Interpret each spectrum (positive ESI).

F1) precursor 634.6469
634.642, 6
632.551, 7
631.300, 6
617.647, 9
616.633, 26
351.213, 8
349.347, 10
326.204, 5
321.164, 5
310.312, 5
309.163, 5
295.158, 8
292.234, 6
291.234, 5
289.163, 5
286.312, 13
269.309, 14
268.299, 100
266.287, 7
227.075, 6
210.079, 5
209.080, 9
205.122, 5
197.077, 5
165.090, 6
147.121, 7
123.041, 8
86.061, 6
Composition C42H84NO2+; not identified further. (p = 0.94). tR 745 s.
Assigned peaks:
- 86.061: C4H8NO+
- 268.299: C18H38N+
- 634.642: precursor

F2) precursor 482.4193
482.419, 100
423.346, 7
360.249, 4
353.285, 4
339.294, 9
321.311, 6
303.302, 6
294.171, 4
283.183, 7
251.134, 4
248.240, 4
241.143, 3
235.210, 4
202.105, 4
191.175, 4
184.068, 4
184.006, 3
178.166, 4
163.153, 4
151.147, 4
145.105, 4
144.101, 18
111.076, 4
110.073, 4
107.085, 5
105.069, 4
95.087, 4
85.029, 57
Level 3: CAR 22:1 | C29H55NO4 | [M+H]+. The chain is known only by its carbons and double bonds. tR 562 s.
Assigned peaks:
- 105.069: C8H9+
- 107.085: C8H11+
- 241.143: C13H21O4+
- 423.346: C26H47O4+ loss of C3H9N
- 482.419: precursor

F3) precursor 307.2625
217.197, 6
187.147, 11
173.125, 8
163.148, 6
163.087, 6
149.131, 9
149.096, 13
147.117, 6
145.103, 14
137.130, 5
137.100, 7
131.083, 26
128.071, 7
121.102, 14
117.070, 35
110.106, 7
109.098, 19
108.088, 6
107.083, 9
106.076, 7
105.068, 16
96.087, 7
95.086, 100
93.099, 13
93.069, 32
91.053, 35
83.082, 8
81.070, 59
Composition C20H35O2+; not identified further. (p = 1.00). tR 527 s.
Assigned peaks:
- 81.070: C6H9+
- 93.069: C7H9+
- 95.086: C7H11+
- 117.070: C9H9+ loss of C11H26O2
- 121.102: C9H13+ loss of C11H22O2
- 147.117: C11H15+ loss of C9H20O2
- 149.096: C10H13O+ loss of C10H22O
- 149.131: C11H17+ loss of C9H18O2
- 163.148: C12H19+ loss of C8H16O2

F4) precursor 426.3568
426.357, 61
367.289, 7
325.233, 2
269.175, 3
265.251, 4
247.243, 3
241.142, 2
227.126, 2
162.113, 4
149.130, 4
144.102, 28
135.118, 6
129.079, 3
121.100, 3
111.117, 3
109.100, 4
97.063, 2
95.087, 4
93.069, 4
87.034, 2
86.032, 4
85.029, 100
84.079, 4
Composition C25H48NO4+; not identified further. (p = 1.00). tR 459 s.
Assigned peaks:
- 85.029: C4H5O2+
- 144.102: C7H14NO2+
- 426.357: precursor

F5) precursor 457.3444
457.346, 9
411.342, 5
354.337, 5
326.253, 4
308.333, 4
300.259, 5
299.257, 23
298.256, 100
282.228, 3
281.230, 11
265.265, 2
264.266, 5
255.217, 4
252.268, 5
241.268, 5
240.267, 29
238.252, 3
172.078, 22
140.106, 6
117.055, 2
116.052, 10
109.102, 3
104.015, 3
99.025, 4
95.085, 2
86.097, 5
Ion C25H49N2O3S+, likely [M+H]+ of C25H48N2O3S; structure open. Likely class: Carboxylic acids and derivatives. (p = 0.96). tR 575 s.
Assigned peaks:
- 86.097: C5H12N+
- 116.052: C5H10NS+
- 140.106: C8H14NO+
- 172.078: C8H14NOS+
- 240.267: C16H34N+
- 252.268: C17H34N+
- 281.230: C18H33S+ loss of C7H16N2O3
- 298.256: C18H36NS+ loss of C7H13NO3
- 354.337: C22H44NO2+ loss of C3H5NOS
- 457.346: precursor

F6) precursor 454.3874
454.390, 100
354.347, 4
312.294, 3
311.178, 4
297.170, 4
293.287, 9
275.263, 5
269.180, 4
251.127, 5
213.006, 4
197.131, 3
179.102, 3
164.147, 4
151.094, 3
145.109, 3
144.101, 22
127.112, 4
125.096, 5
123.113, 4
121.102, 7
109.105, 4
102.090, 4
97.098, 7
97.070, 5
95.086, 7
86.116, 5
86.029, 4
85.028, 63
Composition C27H52NO4+; not identified further. Likely class: Fatty Acyls. (p = 0.95). tR 504 s.
Assigned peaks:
- 85.028: C4H5O2+
- 95.086: C7H11+
- 125.096: C8H13O+
- 127.112: C8H15O+
- 144.101: C7H14NO2+
- 197.131: C15H17+
- 454.390: precursor

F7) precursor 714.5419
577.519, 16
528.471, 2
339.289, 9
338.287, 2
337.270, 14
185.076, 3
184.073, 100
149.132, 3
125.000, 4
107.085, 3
[M+H]+ of PC O-32:3, C40H76NO7P (rule-based lipid annotation). Only the total of carbons and double bonds is known. tR 521 s.
Assigned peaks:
- 184.073: C5H15NO4P+
- 339.289: C21H39O3+
- 577.519: C37H69O4+ loss of C3H8NO3P

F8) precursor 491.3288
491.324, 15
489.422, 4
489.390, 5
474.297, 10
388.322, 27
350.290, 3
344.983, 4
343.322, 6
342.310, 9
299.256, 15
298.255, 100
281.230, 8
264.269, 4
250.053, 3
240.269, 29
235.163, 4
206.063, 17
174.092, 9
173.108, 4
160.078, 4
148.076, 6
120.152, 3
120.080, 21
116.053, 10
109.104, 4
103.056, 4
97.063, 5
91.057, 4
Ion C28H47N2O3S+, likely [M+H]+ of C28H46N2O3S; structure open. (p = 0.95). tR 573 s.
Possible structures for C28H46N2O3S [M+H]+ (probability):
- CCCCCCCCCCCCCCCC1NC(C(=O)NC(Cc2ccccc2)C(=O)O)CS1 (in silico), p=19%
- none of these, p=81%
Assigned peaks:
- 116.053: C5H10NS+
- 120.080: C8H10N+
- 148.076: C9H10NO+
- 206.063: C11H12NOS+
- 298.255: C18H36NS+ loss of C10H11NO3
- 491.324: precursor

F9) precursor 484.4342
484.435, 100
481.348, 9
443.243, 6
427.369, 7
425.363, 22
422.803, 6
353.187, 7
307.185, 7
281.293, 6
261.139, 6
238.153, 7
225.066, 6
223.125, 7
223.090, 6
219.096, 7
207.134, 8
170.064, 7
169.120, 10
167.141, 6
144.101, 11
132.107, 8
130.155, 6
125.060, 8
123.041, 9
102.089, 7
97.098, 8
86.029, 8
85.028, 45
acylcarnitine; CAR 22:0; C29H57NO4; [M+H]+. tR 671 s.
Assigned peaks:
- 85.028: C4H5O2+
- 125.060: C7H9O2+
- 144.101: C7H14NO2+
- 425.363: C26H49O4+ loss of C3H9N
- 484.435: precursor

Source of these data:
Source: Homo sapiens
MS platform: maXis
Method: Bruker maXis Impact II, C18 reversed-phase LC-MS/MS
Material: sputum
Extract: ethyl acetate and methanol
Clinical group: cystic fibrosis
Project: Longitudinal CF Sputum Samples
Keywords: Cystic Fibrosis
Accession: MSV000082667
